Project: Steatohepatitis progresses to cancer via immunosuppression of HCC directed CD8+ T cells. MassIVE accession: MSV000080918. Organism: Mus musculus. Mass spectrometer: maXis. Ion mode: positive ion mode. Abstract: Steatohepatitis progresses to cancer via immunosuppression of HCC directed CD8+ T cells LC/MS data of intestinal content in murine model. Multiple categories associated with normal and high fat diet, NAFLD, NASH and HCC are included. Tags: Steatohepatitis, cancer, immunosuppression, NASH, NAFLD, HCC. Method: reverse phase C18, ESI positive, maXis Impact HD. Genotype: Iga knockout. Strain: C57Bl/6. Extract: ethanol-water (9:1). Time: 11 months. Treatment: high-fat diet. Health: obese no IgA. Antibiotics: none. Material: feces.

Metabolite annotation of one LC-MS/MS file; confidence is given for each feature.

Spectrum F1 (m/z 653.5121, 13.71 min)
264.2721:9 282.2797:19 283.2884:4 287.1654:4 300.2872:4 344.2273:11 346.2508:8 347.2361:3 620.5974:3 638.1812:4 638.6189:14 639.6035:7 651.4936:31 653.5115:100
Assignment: Unknown.

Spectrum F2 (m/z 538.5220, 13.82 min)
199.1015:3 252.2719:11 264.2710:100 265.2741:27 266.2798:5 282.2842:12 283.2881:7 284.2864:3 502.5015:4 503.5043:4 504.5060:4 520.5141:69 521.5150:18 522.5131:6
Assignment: Lipid Cer 18:1;O2/16:0 (C34H67NO3, [M+H]+), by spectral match. Double-bond positions are not determined.
Peak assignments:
- 502.5015: C34H64NO+ loss of 2 H2O
- 264.2710: C18H34N+

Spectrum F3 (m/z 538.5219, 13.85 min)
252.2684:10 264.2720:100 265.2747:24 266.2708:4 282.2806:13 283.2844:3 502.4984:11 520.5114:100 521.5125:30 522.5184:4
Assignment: Level 3: Cer 18:1;O2/16:0 | C34H67NO3 | [M+H]+.
Peak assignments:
- 520.5114: C34H66NO2+ loss of H2O
- 502.4984: C34H64NO+ loss of 2 H2O
- 282.2806: C18H36NO+
- 252.2684: C17H34N+

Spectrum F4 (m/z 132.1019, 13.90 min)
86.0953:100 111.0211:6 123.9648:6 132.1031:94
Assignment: C6H14NO2+; most likely C6H13NO2 as [M+H]+. No structure assigned. (p = 0.93).
Ranked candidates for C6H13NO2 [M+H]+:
- Isoleucine, CCC(C)C(N)C(=O)O, p=30%
- Leucine, CC(C)CC(N)C(=O)O, p=5%
- something else, p=65%
Peak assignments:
- 132.1031: C6H14NO2+ (precursor)
- 86.0953: C5H12N+ loss of CH2O2

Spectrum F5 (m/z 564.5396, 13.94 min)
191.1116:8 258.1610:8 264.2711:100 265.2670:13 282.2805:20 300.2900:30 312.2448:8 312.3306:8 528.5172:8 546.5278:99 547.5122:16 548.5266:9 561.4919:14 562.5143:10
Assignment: ceramide; Cer 18:1;O2/18:1; C36H69NO3; [M+H]+.
Peak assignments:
- 547.5122: C36H67O3+ loss of NH3
- 546.5278: C36H68NO2+ loss of H2O
- 528.5172: C36H66NO+ loss of 2 H2O
- 300.2900: C18H38NO2+
- 282.2805: C18H36NO+
- 264.2711: C18H34N+

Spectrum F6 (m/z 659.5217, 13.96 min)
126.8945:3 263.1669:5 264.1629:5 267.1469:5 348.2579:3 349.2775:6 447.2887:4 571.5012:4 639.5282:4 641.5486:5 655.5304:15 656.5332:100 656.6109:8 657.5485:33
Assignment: Unassigned.

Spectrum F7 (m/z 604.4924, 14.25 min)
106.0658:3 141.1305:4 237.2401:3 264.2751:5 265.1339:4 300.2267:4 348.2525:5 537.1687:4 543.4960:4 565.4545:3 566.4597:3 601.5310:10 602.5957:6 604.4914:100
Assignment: Unknown.

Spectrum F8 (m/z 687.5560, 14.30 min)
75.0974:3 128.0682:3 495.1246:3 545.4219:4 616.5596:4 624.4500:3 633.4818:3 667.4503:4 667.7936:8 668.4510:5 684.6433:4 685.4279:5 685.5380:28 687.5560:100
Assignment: Unknown.
